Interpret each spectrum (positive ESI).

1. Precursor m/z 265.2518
m/z=265.252 relInt=999 ann=precursor, m/z=247.241 relInt=196 ann=C18H31+ (H2O lost), m/z=164.920 relInt=186, m/z=166.915 relInt=131, m/z=95.085 relInt=125 ann=C7H11+, m/z=97.101 relInt=118 ann=C7H13+, m/z=121.101 relInt=118 ann=C9H13+, m/z=135.117 relInt=114 ann=C10H15+
m/z=109.101 relInt=89 ann=C8H13+, m/z=222.976 relInt=71, m/z=142.938 relInt=71, m/z=149.132 relInt=70 ann=C11H17+, m/z=223.977 relInt=63, m/z=123.116 relInt=61 ann=C9H15+
Annotation: Ion formula C18H33O+; adduct and structure open. It comes off at 2.6 min.

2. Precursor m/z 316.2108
m/z=316.211 relInt=999 ann=precursor, m/z=102.091 relInt=701 ann=C5H12NO+, m/z=123.117 relInt=192 ann=C9H15+, m/z=128.107 relInt=34 ann=C7H14NO+, m/z=184.169 relInt=30 ann=C11H22NO+, m/z=115.039 relInt=28
Annotation: Ion C16H30NO5+, likely [M+H]+ of C16H29NO5; structure open. Class: Fatty Acyls. It comes off at 4.5 min.
Structure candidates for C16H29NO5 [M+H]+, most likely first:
  0.11 COC(=O)CCC(=O)OCCN1C(C)(C)CC(O)CC1(C)C
  0.03 CC1(C)CC(OC(=O)CCCC(=O)O)CC(C)(C)N1CCO (in silico)
  0.03 COC(=O)CCC(=O)OC1CC(C)(C)N(CCO)C(C)(C)C1 (in silico)
  0.83 not listed

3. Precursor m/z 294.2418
m/z=277.216 relInt=999 ann=C18H29O2+ (NH3 lost), m/z=259.205 relInt=216 ann=C18H27O+ (H2O + NH3 lost), m/z=170.117 relInt=143 ann=C9H16NO2+, m/z=241.195 relInt=116 ann=C18H25+ (2 H2O + NH3 lost), m/z=135.117 relInt=114 ann=C10H15+, m/z=147.117 relInt=112 ann=C11H15+, m/z=231.210 relInt=112 ann=C17H27+ (CH5NO2 lost), m/z=121.101 relInt=109 ann=C9H13+
m/z=161.132 relInt=104 ann=C12H17+, m/z=151.111 relInt=96 ann=C10H15O+, m/z=175.148 relInt=93 ann=C13H19+, m/z=107.085 relInt=91 ann=C8H11+, m/z=165.127 relInt=91 ann=C11H17O+, m/z=133.101 relInt=84 ann=C10H13+
Annotation: Ion formula C18H32NO2+; adduct and structure open. It comes off at 5.4 min.

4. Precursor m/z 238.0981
m/z=238.099 relInt=999 ann=precursor, m/z=207.057 relInt=437 ann=C12H12ClO+ (CH5N lost), m/z=220.088 relInt=430 ann=C13H15ClN+ (H2O lost), m/z=179.062 relInt=263 ann=C11H12Cl+ (C2H5NO lost), m/z=125.015 relInt=210 ann=C7H6Cl+ chlorobenzyl, m/z=152.026 relInt=38 ann=C8H7ClN+ (C5H10O lost), m/z=163.031 relInt=29 ann=C10H8Cl+ (C3H9NO lost), m/z=189.046 relInt=28 ann=C12H10Cl+ (CH7NO lost)
Annotation: Ketamine, C13H16ClNO, [M+H]+, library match (level 2). SMILES CNC1(c2ccccc2Cl)CCCCC1=O. Compound class: Benzenoids / Benzene and substituted derivatives. It comes off at 6.6 min.

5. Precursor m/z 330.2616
m/z=277.215 relInt=999 ann=C18H29O2+ (2 H2O + NH3 lost), m/z=294.242 relInt=448 ann=C18H32NO2+ (2 H2O lost), m/z=259.205 relInt=260 ann=C18H27O+ (H9NO3 lost), m/z=158.117 relInt=247 ann=C8H16NO2+, m/z=295.226 relInt=210 ann=C18H31O3+ (H2O + NH3 lost), m/z=184.133 relInt=200 ann=C10H18NO2+, m/z=188.128 relInt=187 ann=C9H18NO3+, m/z=172.133 relInt=187 ann=C9H18NO2+
m/z=179.143 relInt=177 ann=C12H19O+, m/z=167.106 relInt=177 ann=C10H15O2+, m/z=313.237 relInt=175 ann=C18H33O4+ (NH3 lost), m/z=155.106 relInt=164 ann=C9H15O2+, m/z=330.264 relInt=160 ann=precursor, m/z=121.101 relInt=148 ann=C9H13+
Annotation: Ion formula C18H36NO4+; adduct and structure open. It comes off at 6.6 min.

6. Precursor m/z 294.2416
m/z=277.216 relInt=999 ann=C18H29O2+ (NH3 lost), m/z=294.242 relInt=502 ann=precursor, m/z=259.205 relInt=135 ann=C18H27O+ (H2O + NH3 lost), m/z=170.117 relInt=122 ann=C9H16NO2+, m/z=241.194 relInt=72 ann=C18H25+ (2 H2O + NH3 lost), m/z=179.143 relInt=69 ann=C12H19O+, m/z=151.111 relInt=62 ann=C10H15O+, m/z=161.132 relInt=59 ann=C12H17+
m/z=165.127 relInt=58 ann=C11H17O+, m/z=135.117 relInt=55 ann=C10H15+, m/z=139.111 relInt=53 ann=C9H15O+, m/z=249.221 relInt=53 ann=C17H29O+ (CH3NO lost), m/z=121.101 relInt=53 ann=C9H13+, m/z=125.096 relInt=52 ann=C8H13O+
Annotation: Ion formula C18H32NO2+; adduct and structure open. It comes off at 6.9 min.

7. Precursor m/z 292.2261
m/z=292.226 relInt=999 ann=precursor, m/z=275.200 relInt=889 ann=C18H27O2+ (NH3 lost), m/z=257.189 relInt=150 ann=C18H25O+ (H2O + NH3 lost), m/z=163.111 relInt=147 ann=C11H15O+, m/z=177.127 relInt=111 ann=C12H17O+, m/z=247.205 relInt=109 ann=C17H27O+ (CH3NO lost), m/z=137.096 relInt=104 ann=C9H13O+, m/z=165.127 relInt=96 ann=C11H17O+
m/z=151.111 relInt=94 ann=C10H15O+, m/z=191.143 relInt=69 ann=C13H19O+, m/z=145.101 relInt=63 ann=C11H13+, m/z=170.117 relInt=54 ann=C9H16NO2+, m/z=149.096 relInt=54 ann=C10H13O+, m/z=133.101 relInt=52 ann=C10H13+
Annotation: Ion formula C18H30NO2+; adduct and structure open. It comes off at 7.0 min.

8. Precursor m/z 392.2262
m/z=392.227 relInt=999 ann=precursor, m/z=215.127 relInt=920 ann=C11H19O4+, m/z=309.153 relInt=330 ann=C13H25O8+ (C5H9N lost), m/z=143.070 relInt=323 ann=C7H11O3+, m/z=375.200 relInt=167 ann=C18H31O8+ (NH3 lost), m/z=111.044 relInt=149 ann=C6H7O2+, m/z=334.234 relInt=93, m/z=183.101 relInt=78 ann=C10H15O3+
m/z=208.069 relInt=54, m/z=149.023 relInt=51 ann=C8H5O3+, m/z=115.075 relInt=50 ann=C6H11O2+, m/z=161.080 relInt=48 ann=C7H13O4+, m/z=374.201 relInt=33, m/z=150.026 relInt=30
Annotation: Ion C18H34NO8+, likely [M+NH4]+ of C18H30O8; structure open. It comes off at 7.0 min.

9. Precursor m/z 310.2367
m/z=293.210 relInt=999 ann=C18H29O3+ (NH3 lost), m/z=275.200 relInt=450 ann=C18H27O2+ (H2O + NH3 lost), m/z=310.235 relInt=325 ann=precursor, m/z=292.226 relInt=152 ann=C18H30NO2+ (H2O lost), m/z=257.189 relInt=65 ann=C18H25O+ (2 H2O + NH3 lost), m/z=247.205 relInt=59 ann=C17H27O+ (CH5NO2 lost), m/z=167.106 relInt=49 ann=C10H15O2+, m/z=177.127 relInt=39
m/z=265.216 relInt=33, m/z=229.195 relInt=32, m/z=159.116 relInt=20
Annotation: Ion formula C18H32NO3+; adduct and structure open. It comes off at 7.2 min.

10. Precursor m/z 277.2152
m/z=277.214 relInt=999 ann=precursor, m/z=135.116 relInt=150 ann=C10H15+, m/z=165.127 relInt=127 ann=C11H17O+, m/z=121.101 relInt=111 ann=C9H13+, m/z=149.132 relInt=110 ann=C11H17+, m/z=260.209 relInt=105, m/z=151.111 relInt=100 ann=C10H15O+, m/z=259.205 relInt=98 ann=C18H27O+ (H2O lost)
m/z=107.085 relInt=89 ann=C8H11+, m/z=93.070 relInt=86 ann=C7H9+, m/z=95.049 relInt=83 ann=C6H7O+, m/z=163.148 relInt=72 ann=C12H19+, m/z=161.132 relInt=70 ann=C12H17+, m/z=147.116 relInt=64 ann=C11H15+
Annotation: Ion formula C18H29O2+; adduct and structure open. It comes off at 7.3 min.

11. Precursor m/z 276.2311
m/z=276.232 relInt=999 ann=precursor, m/z=259.205 relInt=652 ann=C18H27O+ (NH3 lost), m/z=241.195 relInt=293 ann=C18H25+ (H2O + NH3 lost), m/z=161.132 relInt=183 ann=C12H17+, m/z=175.148 relInt=182 ann=C13H19+, m/z=217.195 relInt=97 ann=C16H25+ (C2H5NO lost), m/z=231.210 relInt=83 ann=C17H27+ (CH3NO lost), m/z=147.117 relInt=82 ann=C11H15+
m/z=149.132 relInt=75 ann=C11H17+, m/z=163.148 relInt=67 ann=C12H19+, m/z=135.117 relInt=66 ann=C10H15+, m/z=121.101 relInt=52 ann=C9H13+, m/z=173.132 relInt=50 ann=C13H17+, m/z=185.132 relInt=41
Annotation: Ion formula C18H30NO+; adduct and structure open. It comes off at 7.4 min.

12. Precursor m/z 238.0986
m/z=238.099 relInt=999 ann=precursor, m/z=207.057 relInt=436 ann=C12H12ClO+ (CH5N lost), m/z=220.088 relInt=436 ann=C13H15ClN+ (H2O lost), m/z=179.062 relInt=255 ann=C11H12Cl+ (C2H5NO lost), m/z=125.015 relInt=210 ann=C7H6Cl+ chlorobenzyl, m/z=152.026 relInt=39 ann=C8H7ClN+ (C5H10O lost), m/z=163.031 relInt=27 ann=C10H8Cl+ (C3H9NO lost), m/z=189.046 relInt=24 ann=C12H10Cl+ (CH7NO lost)
Annotation: [M+H]+, C13H16ClNO, CNC1(c2ccccc2Cl)CCCCC1=O, Ketamine [level 2]. (Benzenoids / Benzene and substituted derivatives). It comes off at 7.7 min.

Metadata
Organism: Mus musculus
MS platform: LTQ Orbitrap Velos
Preparation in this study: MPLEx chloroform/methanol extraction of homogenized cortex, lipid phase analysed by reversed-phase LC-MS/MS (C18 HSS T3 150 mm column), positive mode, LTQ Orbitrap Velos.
Strain: C57BL/6J
Time: 4 days
Material: brain cortex
Treatment: West Nile virus E218A mutant
Extract: MPLEx chloroform/methanol, lipid phase
Method: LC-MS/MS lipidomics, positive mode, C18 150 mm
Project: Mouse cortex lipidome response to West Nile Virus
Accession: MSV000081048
